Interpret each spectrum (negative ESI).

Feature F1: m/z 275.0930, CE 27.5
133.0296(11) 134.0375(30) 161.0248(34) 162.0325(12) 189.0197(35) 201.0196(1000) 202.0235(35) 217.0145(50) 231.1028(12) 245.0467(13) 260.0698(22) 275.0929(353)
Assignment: Ion C15H15O5-, likely [M-H]- of C15H16O5; structure open. Likely class: Coumarins and derivatives. Confidence 0.98.

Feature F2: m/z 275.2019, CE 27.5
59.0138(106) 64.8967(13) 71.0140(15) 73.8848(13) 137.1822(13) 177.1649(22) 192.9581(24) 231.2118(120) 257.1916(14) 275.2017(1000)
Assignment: The ion is C18H27O2-. Likely class: Fatty Acyls. Confidence 1.00.
Peak assignments: 59.0138: C2H3O2-; 71.0140: C3H3O2-; 177.1649: C13H21-; 231.2118: C17H27-; 257.1916: C18H25O-; 275.2017: C18H27O2- precursor

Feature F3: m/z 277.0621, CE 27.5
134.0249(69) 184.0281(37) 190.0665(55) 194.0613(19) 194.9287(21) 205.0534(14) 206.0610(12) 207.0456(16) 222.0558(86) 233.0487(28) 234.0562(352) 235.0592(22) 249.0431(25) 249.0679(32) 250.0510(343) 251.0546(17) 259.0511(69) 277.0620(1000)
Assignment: Ion C16H9N2O3-, likely [M-H]- of C16H10N2O3; structure open. Confidence 0.98.
Peak assignments: 134.0249: C7H4NO2-; 190.0665: C14H8N-; 194.0613: C13H8NO-; 222.0558: C14H8NO2-; 234.0562: C15H8NO2-; 249.0679: C15H9N2O2-; 250.0510: C15H8NO3-; 277.0620: C16H9N2O3- precursor

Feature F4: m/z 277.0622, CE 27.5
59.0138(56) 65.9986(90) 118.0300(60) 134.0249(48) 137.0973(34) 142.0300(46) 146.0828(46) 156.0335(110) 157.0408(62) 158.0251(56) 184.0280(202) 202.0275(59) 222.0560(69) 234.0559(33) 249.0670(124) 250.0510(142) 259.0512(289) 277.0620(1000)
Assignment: Ion C16H9N2O3-, likely [M-H]- of C16H10N2O3; structure open. Confidence 0.99.
Structure candidates for C16H10N2O3 [M-H]-, most likely first: O=C1c2[nH]ccc2C(=O)c2c(-c3ccc(O)cc3)c[nH]c21 (5%); N#CC(=Cc1ccc(O)c(O)c1)c1nc2ccccc2o1 (in silico) (4%); O=C1c2cc[nH]c2C(=O)c2c(-c3ccc(O)cc3)c[nH]c21 (4%); 3,5-bis(4-hydroxyphenyl)-1,2-oxazole-4-carbonitrile, N#Cc1c(-c2ccc(O)cc2)noc1-c1ccc(O)cc1 (3%); not listed (84%)
Peak assignments: 65.9986: C3NO-; 118.0300: C7H4NO-; 134.0249: C7H4NO2-; 157.0408: C9H5N2O-; 222.0560: C14H8NO2-; 234.0559: C15H8NO2-; 249.0670: C15H9N2O2-; 250.0510: C15H8NO3-; 277.0620: C16H9N2O3- precursor

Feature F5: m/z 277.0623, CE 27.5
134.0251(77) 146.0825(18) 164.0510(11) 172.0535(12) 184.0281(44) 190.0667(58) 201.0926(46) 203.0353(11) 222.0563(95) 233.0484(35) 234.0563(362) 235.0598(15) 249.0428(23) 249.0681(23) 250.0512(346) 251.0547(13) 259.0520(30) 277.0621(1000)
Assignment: Ion C16H9N2O3-, likely [M-H]- of C16H10N2O3; structure open. Confidence 0.98.
Peak assignments: 134.0251: C7H4NO2-; 190.0667: C14H8N-; 222.0563: C14H8NO2-; 234.0563: C15H8NO2-; 249.0681: C15H9N2O2-; 250.0512: C15H8NO3-; 277.0621: C16H9N2O3- precursor

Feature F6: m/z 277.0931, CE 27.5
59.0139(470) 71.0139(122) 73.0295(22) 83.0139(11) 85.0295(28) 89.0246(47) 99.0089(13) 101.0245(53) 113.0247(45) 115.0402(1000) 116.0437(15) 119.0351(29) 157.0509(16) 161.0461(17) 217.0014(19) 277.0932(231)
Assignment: Ion C11H17O8-, likely [M-H]- of C11H18O8; structure open. Confidence 0.94.
Peak assignments: 59.0139: C2H3O2-; 71.0139: C3H3O2-; 89.0246: C3H5O3-; 101.0245: C4H5O3-; 113.0247: C5H5O3-; 115.0402: C5H7O3-; 277.0932: C11H17O8- precursor

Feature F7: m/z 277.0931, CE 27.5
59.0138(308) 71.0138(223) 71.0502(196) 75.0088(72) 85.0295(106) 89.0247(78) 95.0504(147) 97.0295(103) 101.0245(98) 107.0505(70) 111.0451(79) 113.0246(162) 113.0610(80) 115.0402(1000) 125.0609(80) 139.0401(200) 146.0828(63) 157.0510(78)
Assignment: Ion C11H17O8-, likely [M-H]- of C11H18O8; structure open. Confidence 0.96.
Peak assignments: 59.0138: C2H3O2-; 71.0138: C3H3O2-; 71.0502: C4H7O-; 75.0088: C2H3O3-; 85.0295: C4H5O2-; 89.0247: C3H5O3-; 95.0504: C6H7O-; 97.0295: C5H5O2-; 101.0245: C4H5O3-; 107.0505: C7H7O-; 111.0451: C6H7O2-; 113.0246: C5H5O3-; 113.0610: C6H9O2-; 115.0402: C5H7O3-; 125.0609: C7H9O2-; 139.0401: C7H7O3-; 157.0510: C7H9O4-

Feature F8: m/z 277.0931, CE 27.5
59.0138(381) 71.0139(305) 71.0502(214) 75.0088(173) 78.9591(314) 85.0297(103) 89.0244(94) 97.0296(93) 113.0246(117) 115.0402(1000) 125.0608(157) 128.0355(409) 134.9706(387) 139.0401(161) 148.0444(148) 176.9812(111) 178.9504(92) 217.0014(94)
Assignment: Ion C11H17O8-, likely [M-H]- of C11H18O8; structure open. Confidence 0.99.
Peak assignments: 59.0138: C2H3O2-; 71.0139: C3H3O2-; 71.0502: C4H7O-; 75.0088: C2H3O3-; 85.0297: C4H5O2-; 89.0244: C3H5O3-; 97.0296: C5H5O2-; 113.0246: C5H5O3-; 115.0402: C5H7O3-; 125.0608: C7H9O2-; 139.0401: C7H7O3-

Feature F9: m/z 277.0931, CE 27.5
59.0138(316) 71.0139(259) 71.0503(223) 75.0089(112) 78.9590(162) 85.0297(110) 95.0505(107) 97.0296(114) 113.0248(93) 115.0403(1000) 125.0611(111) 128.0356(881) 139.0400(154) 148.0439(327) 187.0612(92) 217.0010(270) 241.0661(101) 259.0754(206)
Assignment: Ion C11H17O8-, likely [M-H]- of C11H18O8; structure open. Confidence 0.99.
Peak assignments: 59.0138: C2H3O2-; 71.0139: C3H3O2-; 71.0503: C4H7O-; 75.0089: C2H3O3-; 85.0297: C4H5O2-; 95.0505: C6H7O-; 97.0296: C5H5O2-; 113.0248: C5H5O3-; 115.0403: C5H7O3-; 125.0611: C7H9O2-; 139.0400: C7H7O3-; 187.0612: C8H11O5-

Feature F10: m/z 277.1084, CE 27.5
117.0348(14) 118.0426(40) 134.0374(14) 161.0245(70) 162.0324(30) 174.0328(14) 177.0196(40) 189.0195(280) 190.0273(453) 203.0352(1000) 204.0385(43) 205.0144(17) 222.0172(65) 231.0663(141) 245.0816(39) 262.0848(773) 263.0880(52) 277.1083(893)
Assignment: The ion is C15H17O5-. Confidence 1.00.
Peak assignments: 161.0245: C9H5O3-; 177.0196: C9H5O4-; 190.0273: C10H6O4-•; 203.0352: C11H7O4-; 231.0663: C13H11O4-; 262.0848: C14H14O5-•; 277.1083: C15H17O5- precursor

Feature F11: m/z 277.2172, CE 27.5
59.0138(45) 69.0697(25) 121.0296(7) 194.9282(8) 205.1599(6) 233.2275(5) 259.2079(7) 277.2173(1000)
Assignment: The ion is C18H29O2-. Likely class: Fatty Acyls. Confidence 1.00.
Peak assignments: 59.0138: C2H3O2-; 121.0296: C7H5O2-; 205.1599: C14H21O-; 233.2275: C17H29-; 259.2079: C18H27O-; 277.2173: C18H29O2- precursor

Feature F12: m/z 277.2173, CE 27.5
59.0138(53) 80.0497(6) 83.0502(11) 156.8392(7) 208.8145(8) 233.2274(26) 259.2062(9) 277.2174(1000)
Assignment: The ion is C18H29O2-. Likely class: Fatty Acyls. Confidence 1.00.
Peak assignments: 59.0138: C2H3O2-; 83.0502: C5H7O-; 233.2274: C17H29-; 259.2062: C18H27O-; 277.2174: C18H29O2- precursor

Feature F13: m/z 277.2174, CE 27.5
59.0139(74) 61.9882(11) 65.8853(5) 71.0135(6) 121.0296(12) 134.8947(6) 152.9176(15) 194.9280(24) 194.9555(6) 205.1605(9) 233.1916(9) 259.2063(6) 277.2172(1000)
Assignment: The ion is C18H29O2-. Likely class: Fatty Acyls. Confidence 1.00.
Peak assignments: 59.0139: C2H3O2-; 71.0135: C3H3O2-; 121.0296: C7H5O2-; 205.1605: C14H21O-; 233.1916: C16H25O-; 259.2063: C18H27O-; 277.2172: C18H29O2- precursor

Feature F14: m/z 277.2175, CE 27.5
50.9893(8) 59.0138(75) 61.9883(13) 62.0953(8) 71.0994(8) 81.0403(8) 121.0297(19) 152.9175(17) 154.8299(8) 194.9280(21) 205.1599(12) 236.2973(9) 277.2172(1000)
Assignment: The ion is C18H29O2-. Confidence 0.98.
Peak assignments: 59.0138: C2H3O2-; 121.0297: C7H5O2-; 205.1599: C14H21O-; 277.2172: C18H29O2- precursor

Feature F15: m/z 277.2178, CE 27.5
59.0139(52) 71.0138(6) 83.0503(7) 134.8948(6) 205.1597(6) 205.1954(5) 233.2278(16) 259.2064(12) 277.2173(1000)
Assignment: The ion is C18H29O2-. Likely class: Fatty Acyls. Confidence 1.00.
Peak assignments: 59.0139: C2H3O2-; 71.0138: C3H3O2-; 83.0503: C5H7O-; 205.1597: C14H21O-; 205.1954: C15H25-; 233.2278: C17H29-; 259.2064: C18H27O-; 277.2173: C18H29O2- precursor

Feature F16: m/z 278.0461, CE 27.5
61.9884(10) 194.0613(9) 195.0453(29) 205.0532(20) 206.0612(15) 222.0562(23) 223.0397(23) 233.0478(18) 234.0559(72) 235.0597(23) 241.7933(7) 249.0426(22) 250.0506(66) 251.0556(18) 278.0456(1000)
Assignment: The ion is C16H8NO4-. Confidence 0.99.
Peak assignments: 194.0613: C13H8NO-; 195.0453: C13H7O2-; 206.0612: C14H8NO-; 222.0562: C14H8NO2-; 234.0559: C15H8NO2-; 250.0506: C15H8NO3-; 278.0456: C16H8NO4- precursor

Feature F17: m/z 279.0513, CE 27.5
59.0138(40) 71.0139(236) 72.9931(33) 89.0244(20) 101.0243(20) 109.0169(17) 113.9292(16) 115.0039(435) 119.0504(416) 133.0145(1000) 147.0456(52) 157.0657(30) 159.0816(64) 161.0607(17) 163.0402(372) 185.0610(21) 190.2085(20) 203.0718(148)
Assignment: The ion is C13H11O7-. Likely class: Cinnamic acids and derivatives. Confidence 1.00.
Peak assignments: 59.0138: C2H3O2-; 71.0139: C3H3O2-; 115.0039: C4H3O4-; 119.0504: C8H7O-; 133.0145: C4H5O5-; 147.0456: C9H7O2-; 163.0402: C9H7O3-

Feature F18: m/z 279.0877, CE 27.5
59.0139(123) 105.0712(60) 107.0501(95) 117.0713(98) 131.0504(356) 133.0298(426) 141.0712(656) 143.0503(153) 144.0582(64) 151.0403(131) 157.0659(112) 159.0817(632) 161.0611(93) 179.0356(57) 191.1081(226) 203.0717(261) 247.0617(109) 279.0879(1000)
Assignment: Ion C14H15O6-, likely [M-H]- of C14H16O6; structure open. Confidence 0.99.
Peak assignments: 59.0139: C2H3O2-; 105.0712: C8H9-; 107.0501: C7H7O-; 117.0713: C9H9-; 131.0504: C9H7O-; 133.0298: C8H5O2-; 141.0712: C11H9-; 143.0503: C10H7O-; 151.0403: C8H7O3-; 157.0659: C11H9O-; 159.0817: C11H11O-; 161.0611: C10H9O2-; 179.0356: C9H7O4-; 191.1081: C12H15O2-; 203.0717: C12H11O3-; 247.0617: C13H11O5-; 279.0879: C14H15O6- precursor

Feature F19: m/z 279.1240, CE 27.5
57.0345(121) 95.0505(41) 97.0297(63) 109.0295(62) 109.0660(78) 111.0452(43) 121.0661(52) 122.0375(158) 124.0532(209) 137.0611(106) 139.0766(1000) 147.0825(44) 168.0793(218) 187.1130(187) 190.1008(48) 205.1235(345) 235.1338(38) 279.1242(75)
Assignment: Ion C15H19O5-, likely [M-H]- of C15H20O5; structure open. Confidence 1.00.
Structure candidates for C15H20O5 [M-H]-, most likely first: Phaseic acid, CC(C=CC1(O)C2(C)COC1(C)CC(=O)C2)=CC(=O)O (27%); CC(C=CC12OCC1(O)CC(=O)CC2(C)C)=CC(=O)O (4%); not listed (69%)
Peak assignments: 57.0345: C3H5O-; 95.0505: C6H7O-; 97.0297: C5H5O2-; 109.0295: C6H5O2-; 109.0660: C7H9O-; 111.0452: C6H7O2-; 121.0661: C8H9O-; 122.0375: C7H6O2-•; 124.0532: C7H8O2-•; 137.0611: C8H9O2-; 139.0766: C8H11O2-; 147.0825: C10H11O-; 168.0793: C9H12O3-•; 187.1130: C13H15O-; 205.1235: C13H17O2-; 279.1242: C15H19O5- precursor

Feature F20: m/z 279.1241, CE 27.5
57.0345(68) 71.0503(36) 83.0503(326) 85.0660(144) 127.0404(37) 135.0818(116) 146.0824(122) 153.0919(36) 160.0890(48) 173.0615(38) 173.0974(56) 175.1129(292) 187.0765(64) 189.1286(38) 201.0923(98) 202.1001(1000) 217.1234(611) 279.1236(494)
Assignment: Ion C15H19O5-, likely [M-H]- of C15H20O5; structure open. Confidence 0.99.
Peak assignments: 57.0345: C3H5O-; 83.0503: C5H7O-; 85.0660: C5H9O-; 135.0818: C9H11O-; 173.0974: C12H13O-; 175.1129: C12H15O-; 187.0765: C12H11O2-; 201.0923: C13H13O2-; 202.1001: C13H14O2-•; 217.1234: C14H17O2-; 279.1236: C15H19O5- precursor

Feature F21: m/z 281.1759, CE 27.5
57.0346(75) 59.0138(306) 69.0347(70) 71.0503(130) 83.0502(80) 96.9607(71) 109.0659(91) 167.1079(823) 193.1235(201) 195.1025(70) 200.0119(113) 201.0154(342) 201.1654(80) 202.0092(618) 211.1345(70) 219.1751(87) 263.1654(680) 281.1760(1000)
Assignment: The ion is C16H25O4-. Confidence 1.00.
Peak assignments: 57.0346: C3H5O-; 59.0138: C2H3O2-; 69.0347: C4H5O-; 71.0503: C4H7O-; 83.0502: C5H7O-; 109.0659: C7H9O-; 167.1079: C10H15O2-; 193.1235: C12H17O2-; 195.1025: C11H15O3-; 201.1654: C15H21-; 211.1345: C12H19O3-; 219.1751: C15H23O-; 263.1654: C16H23O3-; 281.1760: C16H25O4- precursor

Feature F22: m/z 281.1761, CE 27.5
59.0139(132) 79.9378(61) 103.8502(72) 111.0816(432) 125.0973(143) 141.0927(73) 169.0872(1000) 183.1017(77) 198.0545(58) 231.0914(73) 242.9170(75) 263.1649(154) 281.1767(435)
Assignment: The ion is C16H25O4-. Confidence 1.00.
Peak assignments: 59.0139: C2H3O2-; 111.0816: C7H11O-; 125.0973: C8H13O-; 141.0927: C8H13O2-; 169.0872: C9H13O3-; 263.1649: C16H23O3-; 281.1767: C16H25O4- precursor

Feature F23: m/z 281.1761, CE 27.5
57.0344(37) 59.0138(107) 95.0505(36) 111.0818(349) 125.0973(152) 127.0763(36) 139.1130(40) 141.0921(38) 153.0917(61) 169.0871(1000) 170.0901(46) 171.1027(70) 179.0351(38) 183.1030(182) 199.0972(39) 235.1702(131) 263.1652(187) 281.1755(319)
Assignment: The ion is C16H25O4-. Confidence 1.00.
Peak assignments: 59.0138: C2H3O2-; 111.0818: C7H11O-; 125.0973: C8H13O-; 139.1130: C9H15O-; 153.0917: C9H13O2-; 169.0871: C9H13O3-; 171.1027: C9H15O3-; 183.1030: C10H15O3-; 235.1702: C15H23O2-; 263.1652: C16H23O3-; 281.1755: C16H25O4- precursor

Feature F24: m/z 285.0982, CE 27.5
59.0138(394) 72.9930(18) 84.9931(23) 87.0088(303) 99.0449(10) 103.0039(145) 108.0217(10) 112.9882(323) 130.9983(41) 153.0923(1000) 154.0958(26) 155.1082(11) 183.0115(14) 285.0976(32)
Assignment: Ion C13H17O7-, likely [M-H]- of C13H18O7; structure open. Confidence 0.98.
Peak assignments: 59.0138: C2H3O2-; 87.0088: C3H3O3-; 103.0039: C3H3O4-; 112.9882: C4HO4-; 130.9983: C4H3O5-; 153.0923: C9H13O2-; 285.0976: C13H17O7- precursor

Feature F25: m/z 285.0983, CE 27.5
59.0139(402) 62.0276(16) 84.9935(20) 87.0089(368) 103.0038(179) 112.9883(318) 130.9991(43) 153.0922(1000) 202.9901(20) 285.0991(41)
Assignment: Ion C13H17O7-, likely [M-H]- of C13H18O7; structure open. Confidence 0.98.
Peak assignments: 59.0139: C2H3O2-; 87.0089: C3H3O3-; 103.0038: C3H3O4-; 112.9883: C4HO4-; 130.9991: C4H3O5-; 153.0922: C9H13O2-; 285.0991: C13H17O7- precursor

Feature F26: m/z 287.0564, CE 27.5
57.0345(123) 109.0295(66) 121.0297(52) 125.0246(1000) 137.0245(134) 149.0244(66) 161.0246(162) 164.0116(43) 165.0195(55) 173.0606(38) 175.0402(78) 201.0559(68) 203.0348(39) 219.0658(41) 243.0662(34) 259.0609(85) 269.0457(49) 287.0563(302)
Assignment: The ion is C15H11O6-. Confidence 1.00.
Peak assignments: 57.0345: C3H5O-; 109.0295: C6H5O2-; 121.0297: C7H5O2-; 125.0246: C6H5O3-; 137.0245: C7H5O3-; 149.0244: C8H5O3-; 161.0246: C9H5O3-; 165.0195: C8H5O4-; 175.0402: C10H7O3-; 201.0559: C12H9O3-; 259.0609: C14H11O5-; 269.0457: C15H9O5-; 287.0563: C15H11O6- precursor

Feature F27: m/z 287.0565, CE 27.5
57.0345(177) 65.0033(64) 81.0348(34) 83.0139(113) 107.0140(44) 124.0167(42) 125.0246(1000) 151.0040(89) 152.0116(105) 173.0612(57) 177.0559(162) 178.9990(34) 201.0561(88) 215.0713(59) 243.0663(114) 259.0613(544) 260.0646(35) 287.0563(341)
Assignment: The ion is C15H11O6-. Confidence 1.00.
Peak assignments: 57.0345: C3H5O-; 65.0033: C4HO-; 83.0139: C4H3O2-; 125.0246: C6H5O3-; 152.0116: C7H4O4-•; 173.0612: C11H9O2-; 201.0561: C12H9O3-; 215.0713: C13H11O3-; 243.0663: C14H11O4-; 259.0613: C14H11O5-; 287.0563: C15H11O6- precursor

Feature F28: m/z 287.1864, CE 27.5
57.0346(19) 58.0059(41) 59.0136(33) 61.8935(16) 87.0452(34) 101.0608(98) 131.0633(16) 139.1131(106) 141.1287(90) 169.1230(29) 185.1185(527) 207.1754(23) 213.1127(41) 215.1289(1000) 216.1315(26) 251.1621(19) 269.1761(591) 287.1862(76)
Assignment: Ion C15H27O5-, likely [M-H]- of C15H28O5; structure open. Confidence 0.99.
Peak assignments: 101.0608: C5H9O2-; 139.1131: C9H15O-; 141.1287: C9H17O-; 185.1185: C10H17O3-; 213.1127: C11H17O4-; 215.1289: C11H19O4-; 269.1761: C15H25O4-; 287.1862: C15H27O5- precursor

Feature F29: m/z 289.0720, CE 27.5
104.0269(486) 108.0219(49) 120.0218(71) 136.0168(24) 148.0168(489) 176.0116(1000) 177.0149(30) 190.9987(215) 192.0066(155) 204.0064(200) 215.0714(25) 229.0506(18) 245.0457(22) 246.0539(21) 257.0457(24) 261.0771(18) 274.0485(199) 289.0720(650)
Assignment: The ion is C15H13O6-. Likely class: Coumarins and derivatives. Confidence 1.00.
Peak assignments: 104.0269: C7H4O-•; 274.0485: C14H10O6-•; 289.0720: C15H13O6- precursor

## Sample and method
Organism listed for the study: Clematis chinensis
Mass spectrometer: Q Exactive
Title: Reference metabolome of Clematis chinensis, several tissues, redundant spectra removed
